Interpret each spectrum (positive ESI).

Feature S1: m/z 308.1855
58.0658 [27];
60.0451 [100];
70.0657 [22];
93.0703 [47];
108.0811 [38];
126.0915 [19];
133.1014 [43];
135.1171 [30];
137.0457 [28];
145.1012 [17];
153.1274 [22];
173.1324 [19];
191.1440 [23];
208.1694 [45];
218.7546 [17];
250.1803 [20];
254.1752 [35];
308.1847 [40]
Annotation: The ion is C17H26NO4+. Eluted at 1.8 min.
Fragment ions: 58.0658 C3H8N+; 60.0451 C2H6NO+; 70.0657 C4H8N+; 93.0703 C7H9+; 108.0811 C7H10N+; 126.0915 C7H12NO+; 153.1274 C10H17O+; 191.1440 C13H19O+; 208.1694 C13H22NO+; 250.1803 C15H24NO2+ loss of C2H2O2; 254.1752 C14H24NO3+ loss of C3H2O; 308.1847 C17H26NO4+ precursor

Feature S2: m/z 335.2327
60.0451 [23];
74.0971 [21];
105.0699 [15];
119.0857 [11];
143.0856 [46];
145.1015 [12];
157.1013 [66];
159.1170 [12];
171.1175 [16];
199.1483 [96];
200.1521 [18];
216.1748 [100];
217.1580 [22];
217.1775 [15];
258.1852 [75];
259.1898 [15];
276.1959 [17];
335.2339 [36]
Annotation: Best ion formula, uncertain: C19H31N2O3+. Eluted at 1.8 min.
Fragment ions: 60.0451 C2H6NO+; 74.0971 C4H12N+; 105.0699 C8H9+; 119.0857 C9H11+; 143.0856 C11H11+; 199.1483 C15H19+; 216.1748 C15H22N+; 217.1580 C15H21O+; 258.1852 C17H24NO+ loss of C2H7NO2; 276.1959 C17H26NO2+ loss of C2H5NO; 335.2339 C19H31N2O3+ precursor

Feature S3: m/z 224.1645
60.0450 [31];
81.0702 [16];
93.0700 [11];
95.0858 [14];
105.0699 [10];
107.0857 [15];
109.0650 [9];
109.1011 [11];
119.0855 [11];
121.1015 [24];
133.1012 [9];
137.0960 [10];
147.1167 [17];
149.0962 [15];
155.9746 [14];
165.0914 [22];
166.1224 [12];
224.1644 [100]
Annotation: The ion is C13H22NO2+. Eluted at 1.8 min.
Fragment ions: 81.0702 C6H9+; 93.0700 C7H9+; 95.0858 C7H11+; 105.0699 C8H9+; 107.0857 C8H11+; 109.0650 C7H9O+; 109.1011 C8H13+; 119.0855 C9H11+; 137.0960 C9H13O+ loss of C4H9NO; 149.0962 C10H13O+ loss of C3H9NO; 165.0914 C10H13O2+ loss of C3H9N; 166.1224 C10H16NO+ loss of C3H6O; 224.1644 C13H22NO2+ precursor

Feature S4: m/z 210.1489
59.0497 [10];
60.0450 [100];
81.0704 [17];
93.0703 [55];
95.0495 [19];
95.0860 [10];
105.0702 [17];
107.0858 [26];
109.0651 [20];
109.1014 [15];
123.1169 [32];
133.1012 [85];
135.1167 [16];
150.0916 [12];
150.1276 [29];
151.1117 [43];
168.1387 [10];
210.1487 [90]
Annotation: The ion is C12H20NO2+. Eluted at 1.7 min.
Fragment ions: 59.0497 C3H7O+; 60.0450 C2H6NO+; 81.0704 C6H9+; 93.0703 C7H9+; 95.0495 C6H7O+; 95.0860 C7H11+; 105.0702 C8H9+; 107.0858 C8H11+; 109.0651 C7H9O+; 109.1014 C8H13+; 150.0916 C9H12NO+ loss of C3H8O; 150.1276 C10H16N+ loss of C2H4O2; 151.1117 C10H15O+ loss of C2H5NO; 168.1387 C10H18NO+ loss of C2H2O; 210.1487 C12H20NO2+ precursor

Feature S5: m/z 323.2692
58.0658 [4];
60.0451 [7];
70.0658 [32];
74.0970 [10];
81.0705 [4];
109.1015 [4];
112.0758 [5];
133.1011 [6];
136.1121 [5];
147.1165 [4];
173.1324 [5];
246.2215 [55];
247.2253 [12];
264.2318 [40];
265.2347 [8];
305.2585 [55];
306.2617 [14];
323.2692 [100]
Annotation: The ion is C19H35N2O2+. Eluted at 1.8 min.
Fragment ions: 58.0658 C3H8N+; 60.0451 C2H6NO+; 70.0658 C4H8N+; 74.0970 C4H12N+; 81.0705 C6H9+; 109.1015 C8H13+; 112.0758 C6H10NO+; 136.1121 C9H14N+; 246.2215 C17H28N+ loss of C2H7NO2; 264.2318 C17H30NO+ loss of C2H5NO; 305.2585 C19H33N2O+ loss of H2O; 323.2692 C19H35N2O2+ precursor

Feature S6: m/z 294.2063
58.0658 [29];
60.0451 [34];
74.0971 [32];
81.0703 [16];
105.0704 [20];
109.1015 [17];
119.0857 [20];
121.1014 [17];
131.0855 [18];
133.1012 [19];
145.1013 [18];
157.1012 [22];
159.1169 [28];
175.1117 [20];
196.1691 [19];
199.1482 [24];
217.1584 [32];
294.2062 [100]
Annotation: The ion is C17H28NO3+. Eluted at 1.7 min.
Fragment ions: 81.0703 C6H9+; 105.0704 C8H9+; 109.1015 C8H13+; 119.0857 C9H11+; 175.1117 C12H15O+; 196.1691 C12H22NO+ loss of C5H6O2; 199.1482 C15H19+ loss of C2H9NO3; 217.1584 C15H21O+ loss of C2H7NO2; 294.2062 C17H28NO3+ precursor

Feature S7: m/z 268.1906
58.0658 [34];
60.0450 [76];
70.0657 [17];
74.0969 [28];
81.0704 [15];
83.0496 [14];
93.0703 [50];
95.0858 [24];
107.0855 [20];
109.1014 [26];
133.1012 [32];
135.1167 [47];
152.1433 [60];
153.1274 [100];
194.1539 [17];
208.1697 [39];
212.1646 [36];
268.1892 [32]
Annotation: The ion is C15H26NO3+. Eluted at 1.7 min.
Fragment ions: 81.0704 C6H9+; 83.0496 C5H7O+; 93.0703 C7H9+; 95.0858 C7H11+; 107.0855 C8H11+; 109.1014 C8H13+; 152.1433 C10H18N+; 153.1274 C10H17O+; 194.1539 C12H20NO+ loss of C3H6O2; 208.1697 C13H22NO+ loss of C2H4O2; 212.1646 C12H22NO2+ loss of C3H4O; 268.1892 C15H26NO3+ precursor

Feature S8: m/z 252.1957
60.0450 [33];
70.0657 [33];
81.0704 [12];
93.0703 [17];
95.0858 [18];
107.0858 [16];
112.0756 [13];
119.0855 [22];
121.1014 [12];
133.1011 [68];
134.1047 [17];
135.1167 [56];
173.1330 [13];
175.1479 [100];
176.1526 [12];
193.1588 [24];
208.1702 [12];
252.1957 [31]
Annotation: The ion is C15H26NO2+. Eluted at 1.8 min.
Fragment ions: 60.0450 C2H6NO+; 70.0657 C4H8N+; 81.0704 C6H9+; 93.0703 C7H9+; 95.0858 C7H11+; 107.0858 C8H11+; 112.0756 C6H10NO+; 119.0855 C9H11+; 175.1479 C13H19+ loss of C2H7NO2; 193.1588 C13H21O+ loss of C2H5NO; 208.1702 C13H22NO+ loss of C2H4O; 252.1957 C15H26NO2+ precursor

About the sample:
Source given for the study: environmental samples
Mass spectrometer: Q Exactive HF
Study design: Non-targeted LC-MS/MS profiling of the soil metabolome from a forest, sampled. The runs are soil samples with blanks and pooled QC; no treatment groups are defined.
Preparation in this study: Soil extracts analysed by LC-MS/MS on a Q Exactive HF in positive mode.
Setting: forest
Material: forest soil
Method: positive mode LC-MS/MS, Q Exactive HF
Study: Tuebingen Forest Soil Meta-Metabolome
